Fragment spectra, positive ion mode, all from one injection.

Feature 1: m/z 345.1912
(79.0550, 164) "C6H7+"
(81.0707, 141) "C6H9+"
(93.0706, 216) "C7H9+"
(97.0655, 143) "C6H9O+"
(125.0602, 250) "C7H9O2+"
(133.1016, 188) "C10H13+"
(135.1172, 1000) "C10H15+"
(139.0758, 220) "C8H11O2+"
(177.1280, 195) "C12H17O+"
(195.1385, 292) "C12H19O2+"
-> C17H29O7+; most likely C17H28O7 as [M+H]+. No structure assigned. (p = 0.97). Retention 12.0 min.
Chance of each structure for C17H28O7 [M+H]+: CCC=CCC1C(CC(=O)O)CCC1OC1OCC(O)C(O)C1O (in silico) (0.13); none of these (0.87)

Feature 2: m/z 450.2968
(73.0293, 89) "C3H5O2+"
(80.0552, 117)
(87.0448, 52) "C4H7O2+"
(89.0604, 440)
(102.0681, 107)
(110.0719, 84) "C5H8N3+"
(133.0863, 201)
(156.0772, 112) "C6H10N3O2+"
(404.2917, 163) "C23H38N3O3+ (loss of CH2O2)"
(450.2966, 1000) "C24H40N3O5+ (precursor)"
-> Composition C24H40N3O5+; not identified further. Another ion of the same compound would help confirm this. (p = 0.95). Retention 11.1 min.

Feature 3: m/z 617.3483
(84.0816, 191) "C5H10N+"
(129.1027, 321) "C6H13N2O+"
(130.0867, 110) "C6H12NO2+"
(147.1132, 233) "C6H15N2O2+"
(319.2429, 99)
(337.2535, 273)
(483.3598, 737) "C27H49NO6+•"
(501.3707, 798)
(519.3813, 1000) "C30H51N2O5+ (loss of H2O4S)"
(537.3917, 255) "C30H53N2O6+ (loss of SO3)"
-> C30H53N2O9S+; most likely C30H52N2O9S as [M+H]+. No structure assigned. Class: Steroids and steroid derivatives. (p = 0.97). Retention 12.1 min.
Chance of each structure for C30H52N2O9S [M+H]+: CC(CCC(=O)NC(CCCCN)C(=O)O)C1CCC2C3C(O)CC4CC(OS(=O)(=O)O)CCC4(C)C3CC(O)C12C (in silico) (0.11); none of these (0.89)

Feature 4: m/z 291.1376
(56.0505, 86) "C3H6N+"
(61.0117, 48) "C2H5S+"
(72.0817, 64) "C4H10N+"
(81.0707, 44) "C6H9+"
(86.0972, 1000) "C5H12N+"
(95.0863, 42) "C7H11+"
(104.0535, 453) "C4H10NS+"
(132.1024, 433) "C6H14NO2+"
(146.0605, 65) "C9H8NO+"
(245.1295, 43)
-> C12H23N2O4S+; most likely C12H22N2O4S as [M+H]+. No structure assigned. Class: Carboxylic acids and derivatives. (p = 0.98). Retention 11.6 min.

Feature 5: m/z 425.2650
(114.0919, 1000) "C6H12NO+"
(115.0872, 374) "C5H11N2O+"
(131.1184, 764) "C6H15N2O+"
(157.0977, 693) "C7H13N2O2+"
(213.1280, 271) "C15H17O+"
(241.1231, 342)
(259.1337, 335)
(330.2073, 288) "C20H28NO3+ (loss of C2H9NO3)"
(389.2447, 277) "C22H33N2O4+ (loss of 2 H2O)"
(407.2554, 394) "C22H35N2O5+ (loss of H2O)"
-> C22H37N2O6+; most likely C22H36N2O6 as [M+H]+. No structure assigned. (p = 0.82). Retention 10.8 min.

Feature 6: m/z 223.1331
(83.0499, 253) "C5H7O+"
(119.0861, 286) "C9H11+"
(123.0810, 280) "C8H11O+"
(135.1173, 204) "C10H15+ (loss of C3H4O3)"
(159.1172, 1000) "C12H15+ (loss of CH2O2 + H2O)"
(161.1329, 316) "C12H17+ (loss of CH2O3)"
(177.1279, 399) "C12H17O+ (loss of CH2O2)"
(187.1124, 284) "C13H15O+ (loss of 2 H2O)"
(205.1229, 671) "C13H17O2+ (loss of H2O)"
(223.1333, 210) "C13H19O3+ (precursor)"
-> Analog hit: parthenolide | C=C1C(=O)OC2C1CCC(C)=CCCC1(C)OC21 | [M+H]+ | delta -26.0157 | -C2H2. 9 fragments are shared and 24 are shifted. Likely C13H18O3, observed as [M+H]+. Most simply C2H2 fewer, position undetermined. The link is tentative. Retention 11.6 min.

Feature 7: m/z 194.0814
(80.0502, 26)
(83.0500, 23)
(106.0658, 126) "C7H8N+ (loss of C3H4O3)"
(122.0968, 61) "C8H12N+ (loss of C2O3)"
(124.0397, 26)
(133.1017, 49)
(145.0288, 184) "C9H5O2+ (loss of CH7NO)"
(150.0917, 1000) "C9H12NO+ (loss of CO2)"
(177.0551, 603) "C10H9O3+ (loss of NH3)"
(194.0817, 863) "C10H12NO3+ (precursor)"
-> Composition C10H12NO3+; not identified further. (p = 0.99). Retention 11.8 min.

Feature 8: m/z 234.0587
(117.0375, 104)
(142.0656, 547) "C10H8N+ (loss of C2H4O2S)"
(143.0741, 40)
(173.0818, 36)
(186.0556, 400) "C11H8NO2+ (loss of CH4S)"
(188.0535, 537) "C11H10NS+ (loss of CH2O2)"
(216.0485, 1000) "C12H10NOS+ (loss of H2O)"
(217.0632, 108)
(217.1075, 52)
(234.0591, 101) "C12H12NO2S+ (precursor)"
-> C12H12NO2S+; most likely C12H11NO2S as [M+H]+. No structure assigned. (p = 0.85). Retention 12.0 min.

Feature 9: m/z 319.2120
(81.0707, 835) "C6H9+"
(95.0862, 1000) "C7H11+"
(109.1018, 835) "C8H13+"
(121.1017, 416) "C9H13+"
(135.1172, 413) "C10H15+"
(139.0757, 456) "C8H11O2+"
(201.1645, 950) "C15H21+"
(219.1749, 479) "C15H23O+"
(237.1855, 427) "C15H25O2+ (loss of CH6O4)"
(247.1698, 931) "C16H23O2+ (loss of H8O4)"
-> C16H31O6+; most likely C16H30O6 as [M+H]+. No structure assigned. Class: Fatty Acyls. (p = 0.98). Retention 12.2 min.
Chance of each structure for C16H30O6 [M+H]+: 7,8-dihydroxyhexadecanedioic acid, O=C(O)CCCCCCCC(O)C(O)CCCCCC(=O)O (0.23); none of these (0.77)

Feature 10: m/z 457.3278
(114.0919, 835) "C6H12NO+"
(115.0871, 421) "C5H11N2O+"
(131.1183, 1000) "C6H15N2O+"
(157.0976, 783) "C7H13N2O2+"
(161.0966, 384) "C11H13O+"
(255.1749, 519)
(273.1857, 529)
(403.2968, 364) "C24H39N2O3+ (loss of 3 H2O)"
(421.3076, 342) "C24H41N2O4+ (loss of 2 H2O)"
(439.3183, 334) "C24H43N2O5+ (loss of H2O)"
-> C24H45N2O6+; most likely C24H44N2O6 as [M+H]+. No structure assigned. (p = 0.85). Retention 11.8 min.

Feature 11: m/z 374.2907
(62.0610, 28)
(70.0660, 64) "C4H8N+"
(86.0972, 132) "C5H12N+"
(88.0764, 1000) "C4H10NO+"
(130.0655, 25)
(170.0605, 191)
(188.1651, 53) "C10H22NO2+"
(242.1757, 19)
(260.1864, 116) "C13H26NO4+"
(374.2912, 24) "C20H40NO5+ (precursor)"
-> C20H40NO5+; most likely C20H39NO5 as [M+H]+. No structure assigned. (p = 0.81). Retention 11.2 min.

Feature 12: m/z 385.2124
(72.0816, 277) "C4H10N+"
(107.0497, 181) "C7H7O+"
(149.0602, 61) "C9H9O2+"
(178.0866, 14)
(219.1502, 36)
(220.1337, 1000) "C13H18NO2+"
(221.1373, 25)
(237.1601, 782) "C13H21N2O2+"
(238.1638, 20)
(385.2175, 63) "C22H29N2O4+ (precursor)"
-> Composition C22H29N2O4+; not identified further. (p = 0.98). Retention 11.5 min.

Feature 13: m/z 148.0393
(84.0452, 26)
(91.0546, 33)
(92.0501, 59) "C6H6N+ (loss of C2O2)"
(95.0497, 28)
(119.0859, 38)
(120.0449, 182) "C7H6NO+ (loss of CO)"
(120.0893, 26)
(130.0293, 33)
(130.0736, 22)
(148.0396, 1000) "C8H6NO2+ (precursor)"
-> Composition C8H6NO2+; not identified further. (p = 0.94). Retention 11.5 min.

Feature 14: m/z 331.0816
(99.0811, 110)
(211.0761, 103) "C14H11O2+"
(223.0759, 117) "C15H11O2+"
(237.0916, 103)
(239.0709, 403) "C15H11O3+ (loss of C2H4O4)"
(243.0658, 119) "C14H11O4+ (loss of C3H4O3)"
(271.0608, 1000) "C15H11O5+ (loss of C2H4O2)"
(277.1231, 167)
(285.1275, 121)
(313.0727, 208) "C17H13O6+ (loss of H2O)"
-> Composition C17H15O7+; not identified further. (p = 1.00). Retention 11.2 min.

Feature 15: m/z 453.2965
(114.0919, 1000) "C6H12NO+"
(115.0872, 351) "C5H11N2O+"
(131.1184, 754) "C6H15N2O+"
(142.0269, 334) "C6H6O4+•"
(157.0976, 556) "C7H13N2O2+"
(269.1546, 336)
(287.1652, 304)
(358.2387, 295) "C22H32NO3+ (loss of C2H9NO3)"
(417.2766, 254) "C24H37N2O4+ (loss of 2 H2O)"
(435.2870, 376) "C24H39N2O5+ (loss of H2O)"
-> Composition C24H41N2O6+; not identified further. (p = 0.94). Retention 11.8 min.

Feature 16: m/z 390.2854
(62.0610, 19)
(86.0608, 140) "C4H8NO+"
(104.0712, 1000) "C4H10NO2+"
(132.0659, 19)
(156.1387, 35)
(174.1494, 109) "C9H20NO2+"
(204.1601, 72) "C10H22NO3+"
(246.1707, 20)
(372.2776, 20)
(390.2857, 33) "C20H40NO6+ (precursor)"
-> Ion formula probably C20H40NO6+. Another ion of the same compound would help confirm this. (p = 0.62). Retention 10.9 min.

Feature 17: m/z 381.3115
(72.0817, 1000) "C4H10N+"
(89.1081, 499) "C4H13N2+"
(95.0861, 88) "C7H11+"
(229.1957, 145)
(257.1907, 107)
(266.1078, 279)
(292.2281, 86) "C18H30NO2+ (loss of C4H11NO)"
(328.2646, 104) "C22H34NO+ (loss of 2 H2O + NH3)"
(346.2751, 324) "C22H36NO2+ (loss of H2O + NH3)"
(363.3015, 353) "C22H39N2O2+ (loss of H2O)"
-> C22H41N2O3+; most likely C22H40N2O3 as [M+H]+. No structure assigned. (p = 0.80). Retention 11.5 min.
Chance of each structure for C22H40N2O3 [M+H]+: CCCCCC(O)C=CC1CCC(=O)C1CCCCC(=O)NCCCCN (in silico) (0.11); none of these (0.89)

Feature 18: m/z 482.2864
(84.0816, 24) "C5H10N+"
(86.0972, 28) "C5H12N+"
(110.0719, 63) "C5H8N3+"
(156.0773, 117) "C6H10N3O2+"
(176.0924, 48) "C7H14NO4+"
(358.1532, 50)
(436.2822, 142) "C23H38N3O5+ (loss of CH2O2)"
(438.2989, 27) "C23H40N3O5+ (loss of CO2)"
(464.2776, 114) "C24H38N3O6+ (loss of H2O)"
(482.2879, 1000) "C24H40N3O7+ (precursor)"
-> Composition C24H40N3O7+; not identified further. (p = 0.93). Retention 10.7 min.

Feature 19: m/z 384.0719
(70.0660, 41)
(84.0816, 34)
(89.0604, 70)
(282.0771, 191) "C16H12NO4+"
(310.0718, 1000) "C17H12NO5+ (loss of C2H2O3)"
(312.0875, 39)
(338.0671, 172) "C18H12NO6+ (loss of CH2O2)"
(340.0826, 61) "C18H14NO6+ (loss of CO2)"
(356.0775, 42) "C18H14NO7+ (loss of CO)"
(384.0717, 78) "C19H14NO8+ (precursor)"
-> Composition C19H14NO8+; not identified further. (p = 0.94). Retention 10.8 min.

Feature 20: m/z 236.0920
(84.0816, 61) "C5H10N+"
(109.1018, 98)
(125.0966, 74)
(137.0964, 68) "C9H13O+ (loss of C3HNO3)"
(165.0915, 392) "C10H13O2+ (loss of C2HNO2)"
(183.1022, 109)
(192.0661, 132) "C10H10NO3+ (loss of C2H4O)"
(208.0609, 545) "C10H10NO4+ (loss of C2H4)"
(218.0817, 1000) "C12H12NO3+ (loss of H2O)"
(236.0924, 812) "C12H14NO4+ (precursor)"
-> Composition C12H14NO4+; not identified further. (p = 0.98). Retention 10.5 min.

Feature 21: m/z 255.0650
(109.0654, 109)
(111.0446, 708)
(121.1018, 99)
(139.1122, 93)
(167.1072, 330)
(191.1072, 117)
(199.0760, 1000) "C13H11O2+ (loss of C2O2)"
(219.1384, 107)
(227.0708, 664) "C14H11O3+ (loss of CO)"
(255.0660, 355) "C15H11O4+ (precursor)"
-> Composition C15H11O4+; not identified further. (p = 0.95). Retention 11.5 min.

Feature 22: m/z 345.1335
(211.0758, 1000) "C14H11O2+"
(223.0758, 38)
(225.0912, 363) "C15H13O2+"
(245.0965, 60) "C18H13O+"
(249.0915, 64) "C17H13O2+ (loss of C2H8O4)"
(253.0864, 44) "C16H13O3+ (loss of C3H8O3)"
(263.1071, 189) "C18H15O2+ (loss of CH6O4)"
(273.0916, 86) "C19H13O2+ (loss of H8O4)"
(291.1021, 97) "C19H15O3+ (loss of 3 H2O)"
(309.1127, 35)
-> C19H21O6+; most likely C19H20O6 as [M+H]+. No structure assigned. (p = 0.96). Retention 10.9 min.
Chance of each structure for C19H20O6 [M+H]+: carpinontriol B, O=C1CCc2ccc(O)c(c2)-c2cc(ccc2O)CC(O)C(O)C1O (0.13); Carpinontriol A, O=C1CC(O)C(O)Cc2ccc(O)c(c2)-c2cc(ccc2O)CC1O (0.11); O=C1CC(O)Cc2ccc(O)c(c2)-c2cc(ccc2O)CC(O)C1O (0.04); none of these (0.72)

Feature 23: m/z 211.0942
(95.0863, 309) "C7H11+"
(105.0342, 773) "C7H5O+"
(109.1018, 315) "C8H13+"
(119.0861, 389) "C9H11+ (loss of H5NaO4)"
(133.1017, 496)
(147.1173, 505)
(151.1122, 467)
(175.1124, 312)
(193.1228, 389)
(211.0951, 1000) "C9H16NaO4+ (precursor)"
-> C9H16NaO4+; most likely C9H16O4 as [M+Na]+. No structure assigned. Class: Fatty Acyls. Another ion of the same compound would help confirm this. (p = 0.91). Retention 11.7 min.

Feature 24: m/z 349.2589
(67.0552, 325) "C5H7+"
(81.0707, 630) "C6H9+"
(93.0706, 417) "C7H9+"
(95.0862, 688) "C7H11+"
(107.0862, 365) "C8H11+"
(109.1018, 382) "C8H13+"
(121.1017, 1000) "C9H13+"
(135.1173, 628) "C10H15+"
(139.1122, 981) "C9H15O+"
(277.2173, 540)
-> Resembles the [M+H]+ spectrum of FA 18:1;O2 (m/z 315.2530); the precursor differs by +H2O2. 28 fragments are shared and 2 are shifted. That gives C18H36O6 ([M+H]+). The formula is firmer than the structure. Retention 12.0 min.

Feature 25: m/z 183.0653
(95.0498, 579) "C6H7O+ (loss of C3H4O3)"
(95.0862, 126)
(123.0446, 1000) "C7H7O2+ (loss of C2H4O2)"
(123.0809, 285)
(137.0965, 77)
(140.0472, 203) "C7H8O3+•"
(147.0809, 64)
(155.0707, 349) "C8H11O3+ (loss of CO)"
(165.0916, 114)
(183.0661, 97) "C9H11O4+ (precursor)"
-> Formula C9H10O4, ion [M+H]+. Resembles Syringaldehyde (COc1cc(C=O)cc(OC)c1O) but not peak for peak; possibly an isomer. Belongs to Benzenoids / Phenols. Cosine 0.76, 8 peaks. Retention 11.3 min.

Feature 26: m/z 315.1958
(95.0862, 117) "C7H11+"
(124.0762, 472)
(156.1023, 191)
(190.0505, 404)
(211.1488, 159) "C16H19+"
(241.1956, 364) "C18H25+ (loss of C2H2O3)"
(251.1803, 487) "C19H23+ (loss of CH2O2 + H2O)"
(269.1908, 1000) "C19H25O+ (loss of CH2O2)"
(297.1863, 251) "C20H25O2+ (loss of H2O)"
(315.1988, 171) "C20H27O3+ (precursor)"
-> Composition C20H27O3+; not identified further. Class: Prenol lipids. (p = 1.00). Retention 11.2 min.

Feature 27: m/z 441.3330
(114.0919, 861) "C6H12NO+"
(115.0872, 375) "C5H11N2O+"
(131.1184, 1000) "C6H15N2O+"
(148.1125, 320) "C10H14N+"
(157.0976, 874) "C7H13N2O2+"
(229.1958, 192) "C17H25+"
(257.1907, 663)
(387.3017, 625) "C24H39N2O2+ (loss of 3 H2O)"
(405.3125, 618) "C24H41N2O3+ (loss of 2 H2O)"
(423.3234, 558) "C24H43N2O4+ (loss of H2O)"
-> C24H45N2O5+; most likely C24H44N2O5 as [M+H]+. No structure assigned. (p = 0.95). Retention 12.1 min.

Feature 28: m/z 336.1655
(81.0706, 157) "C6H9+"
(85.0291, 77) "C4H5O2+"
(97.0654, 82) "C6H9O+"
(107.0861, 140) "C8H11+"
(113.0238, 63) "C5H5O3+"
(125.0965, 1000) "C8H13O+"
(141.0186, 66) "C6H5O4+"
(143.1070, 310) "C8H15O2+"
(159.0292, 83) "C6H7O5+"
(195.1385, 41) "C12H19O2+"
-> C14H26NO8+; most likely C14H22O8 as [M+NH4]+. No structure assigned. (p = 0.93). Retention 11.0 min.

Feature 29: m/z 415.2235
(70.0661, 74) "C4H8N+"
(72.0817, 553) "C4H10N+"
(86.0972, 131) "C5H12N+"
(107.0498, 155) "C7H7O+"
(116.0712, 114) "C5H10NO2+"
(137.0601, 247) "C8H9O2+"
(220.1339, 1000) "C13H18NO2+"
(237.1605, 729) "C13H21N2O2+"
(250.1445, 865) "C14H20NO3+"
(267.1712, 619) "C14H23N2O3+"
-> C23H31N2O5+; most likely C23H30N2O5 as [M+H]+. No structure assigned. Class: Phenols. (p = 0.98). Retention 11.7 min.
Chance of each structure for C23H30N2O5 [M+H]+: COc1cc(CCC(=O)NCCCCNC(=O)CCc2ccc(O)cc2)ccc1O (in silico) (0.21); none of these (0.79)

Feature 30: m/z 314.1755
(69.0708, 93) "C5H9+"
(91.0550, 20)
(107.0862, 17)
(109.1019, 106) "C8H13+"
(118.0657, 243) "C8H8N+"
(123.1173, 16)
(146.0605, 1000) "C9H8NO+"
(151.1123, 14)
(278.1763, 26)
(296.1860, 19)
-> Composition C19H24NO3+; not identified further. (p = 0.98). Retention 12.0 min.

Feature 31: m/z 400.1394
(70.0660, 86) "C4H8N+"
(84.0815, 27)
(86.0972, 42) "C5H12N+"
(107.0497, 193) "C7H7O+"
(116.0711, 336) "C5H10NO2+"
(165.0187, 100) "C8H5O4+"
(179.0343, 474) "C9H7O4+"
(183.0294, 40)
(285.0763, 1000) "C16H13O5+"
(286.0800, 33)
-> C21H22NO7+; most likely C21H21NO7 as [M+H]+. No structure assigned. (p = 0.98). Retention 10.7 min.

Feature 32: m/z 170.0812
(81.0707, 11)
(107.0861, 14)
(109.0654, 18)
(110.0606, 327) "C6H8NO+ (loss of C2H4O2)"
(111.0446, 17)
(124.0760, 31)
(152.0709, 1000) "C8H10NO2+ (loss of H2O)"
(152.1196, 11)
(153.0743, 21)
(170.0814, 342) "C8H12NO3+ (precursor)"
-> Composition C8H12NO3+; not identified further. (p = 1.00). Retention 10.7 min.

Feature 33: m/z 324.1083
(84.0815, 87) "C5H10N+"
(123.1173, 37)
(142.0268, 127) "C6H6O4+•"
(145.0288, 183) "C9H5O2+"
(147.1173, 56) "C11H15+"
(164.0710, 54) "C9H10NO2+"
(165.1279, 119)
(177.0551, 1000) "C10H9O3+"
(261.0698, 52)
(278.0971, 72)
-> Composition C15H18NO7+; not identified further. (p = 0.97). Retention 10.5 min.

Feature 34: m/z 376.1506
(84.0452, 124) "C4H6NO+"
(130.0503, 1000) "C5H8NO3+"
(136.0623, 116)
(146.0605, 118) "C9H8NO+"
(159.0921, 847) "C10H11N2+"
(172.0610, 82) "C7H10NO4+"
(188.0711, 999) "C11H10NO2+"
(205.0980, 131) "C11H13N2O2+"
(225.1027, 551) "C14H13N2O+"
(271.1085, 91) "C15H15N2O3+"
-> C18H22N3O6+; most likely C18H21N3O6 as [M+H]+. No structure assigned. Class: Carboxylic acids and derivatives. (p = 0.99). Retention 11.1 min.
Chance of each structure for C18H21N3O6 [M+H]+: CC(=O)NC(CCC(=O)NC(Cc1c[nH]c2ccccc12)C(=O)O)C(=O)O (in silico) (0.22); none of these (0.78)

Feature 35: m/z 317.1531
(70.0660, 150) "C4H8N+"
(104.0535, 380) "C4H10NS+"
(111.0810, 120) "C7H11O+"
(116.0711, 1000) "C5H10NO2+"
(174.0953, 157) "C8H16NOS+"
(213.1646, 124)
(253.1958, 241)
(259.1700, 246)
(271.2064, 385)
(299.2015, 305)
-> C14H25N2O4S+; most likely C14H24N2O4S as [M+H]+. No structure assigned. Class: Carboxylic acids and derivatives. (p = 0.93). Retention 11.7 min.

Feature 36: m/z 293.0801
(76.0224, 61) "C2H6NS+"
(84.0452, 120) "C4H6NO+"
(122.0276, 185) "C3H8NO2S+"
(130.0503, 1000) "C5H8NO3+"
(142.0326, 152) "C6H8NOS+"
(151.1122, 35)
(172.0610, 62) "C7H10NO4+"
(188.0382, 255) "C7H10NO3S+"
(233.0598, 39)
(251.0704, 37)
-> C10H17N2O6S+; most likely C10H16N2O6S as [M+H]+. No structure assigned. Class: Carboxylic acids and derivatives. (p = 0.99). Retention 10.7 min.
Chance of each structure for C10H16N2O6S [M+H]+: CC(=O)NC(CCC(=O)NC(CS)C(=O)O)C(=O)O (in silico) (0.21); none of these (0.79)

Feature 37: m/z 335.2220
(81.0707, 308) "C6H9+"
(95.0862, 264) "C7H11+"
(107.0862, 360) "C8H11+"
(133.1016, 277) "C10H13+"
(145.1016, 586) "C11H13+"
(159.1173, 460) "C12H15+"
(191.1073, 386)
(253.1958, 714) "C19H25+ (loss of CH6O4)"
(281.1910, 305) "C20H25O+ (loss of 3 H2O)"
(299.2014, 1000) "C20H27O2+ (loss of 2 H2O)"
-> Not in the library, but it fragments like 12-Ketolithocholic acid (CC(CCC(=O)O)C1CCC2C3CCC4CC(O)CCC4(C)C3CC(=O)C12C) offset by -56.0626 = -C4H8. (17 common, 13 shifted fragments) Ion C20H31O4+, neutral C20H30O4. The formula is firmer than the structure. Retention 11.3 min.

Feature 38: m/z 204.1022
(69.0715, 42)
(109.1018, 57)
(117.0707, 32)
(120.0814, 127) "C8H10N+ (loss of C4H4O2)"
(127.0759, 44) "C7H11O2+ (loss of C5H3N)"
(133.1016, 27)
(159.0809, 63) "C11H11O+ (loss of CH3NO)"
(186.0555, 33)
(187.0760, 1000) "C12H11O2+ (loss of NH3)"
(204.1025, 247) "C12H14NO2+ (precursor)"
-> Composition C12H14NO2+; not identified further. (p = 1.00). Retention 12.0 min.

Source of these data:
Organism or sample type: Mus musculus
MS platform: Q-Exactive
Study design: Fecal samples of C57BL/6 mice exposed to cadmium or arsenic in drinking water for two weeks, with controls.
Run details: method: nanoLC Q-Exactive positive DDA; material: feces; medium: drinking water; strain: C57BL/6; time: 2 weeks exposure
Project: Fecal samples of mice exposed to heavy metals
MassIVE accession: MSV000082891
